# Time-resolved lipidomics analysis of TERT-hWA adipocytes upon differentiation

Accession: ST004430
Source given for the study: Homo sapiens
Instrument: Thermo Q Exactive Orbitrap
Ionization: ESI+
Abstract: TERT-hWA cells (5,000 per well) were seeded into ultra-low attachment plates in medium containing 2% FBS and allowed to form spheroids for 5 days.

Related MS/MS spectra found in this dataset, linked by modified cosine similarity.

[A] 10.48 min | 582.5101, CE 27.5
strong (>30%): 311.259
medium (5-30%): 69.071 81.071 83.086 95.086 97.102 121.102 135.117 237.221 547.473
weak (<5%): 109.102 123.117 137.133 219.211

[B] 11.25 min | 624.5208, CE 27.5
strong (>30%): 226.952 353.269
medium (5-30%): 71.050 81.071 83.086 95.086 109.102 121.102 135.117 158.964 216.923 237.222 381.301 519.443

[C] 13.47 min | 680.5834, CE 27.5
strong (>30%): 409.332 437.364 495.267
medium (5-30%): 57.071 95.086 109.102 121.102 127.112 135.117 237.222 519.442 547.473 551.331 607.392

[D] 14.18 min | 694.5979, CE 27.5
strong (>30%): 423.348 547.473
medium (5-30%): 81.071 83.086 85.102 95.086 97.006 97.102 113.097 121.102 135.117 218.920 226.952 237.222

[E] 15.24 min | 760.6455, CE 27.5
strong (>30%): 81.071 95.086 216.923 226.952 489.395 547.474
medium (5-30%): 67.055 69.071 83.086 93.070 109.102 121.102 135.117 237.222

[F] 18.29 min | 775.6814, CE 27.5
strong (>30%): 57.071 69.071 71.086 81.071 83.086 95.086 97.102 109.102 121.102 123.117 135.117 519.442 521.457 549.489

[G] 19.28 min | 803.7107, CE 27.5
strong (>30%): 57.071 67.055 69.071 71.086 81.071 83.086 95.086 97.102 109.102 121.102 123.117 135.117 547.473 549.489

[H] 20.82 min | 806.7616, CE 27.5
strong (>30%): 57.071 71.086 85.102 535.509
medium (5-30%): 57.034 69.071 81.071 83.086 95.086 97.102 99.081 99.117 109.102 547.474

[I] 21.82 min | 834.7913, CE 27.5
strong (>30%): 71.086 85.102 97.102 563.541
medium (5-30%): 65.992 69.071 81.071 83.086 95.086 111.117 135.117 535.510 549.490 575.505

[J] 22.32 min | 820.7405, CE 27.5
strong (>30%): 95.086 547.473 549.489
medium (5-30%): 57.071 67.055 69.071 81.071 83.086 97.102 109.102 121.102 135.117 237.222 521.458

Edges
J - G: 17.030 (+H3N)
J - A: 238.230 (+C16H30O)
J - D: 126.143 (+C9H18)
J - E: 60.095 (+C4H12)
J - H: 13.979 (+O -H2)
G - F: 28.029 (+C2H4)
D - C: 14.015 (+CH2)
E - B: 136.125 (+C10H16)
I - H: 28.030 (+C2H4)

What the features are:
J: Lipid: TG 48:2 (C51H94O6, [M+NH4]+). Sum composition; the individual chains are not resolved.
G: C51H95O6+; most likely C51H94O6 as [M+H]+. No structure assigned. Class: Glycerolipids.
A: Head-group and chain ions give diacylglycerol: DG 16:1_16:1, C35H64O5, [M+NH4]+.
D: triacylglycerol; TG 39:2; C42H76O6; [M+NH4]+.
E: Lipid: TG 44:4 (C47H82O6, [M+NH4]+). Only the total of carbons and double bonds is known.
H: C51H100NO5+; most likely C51H96O5 as [M+NH4]+. No structure assigned. Class: Glycerolipids.
F: C49H91O6+; most likely C49H90O6 as [M+H]+. No structure assigned. Class: Glycerolipids.
C: Lipid: TG 38:2 (C41H74O6, [M+NH4]+).
B: C37H70NO6+; most likely C37H66O6 as [M+NH4]+. No structure assigned. Class: Glycerolipids.
I: C53H104NO5+; most likely C53H100O5 as [M+NH4]+. No structure assigned. Class: Glycerolipids.
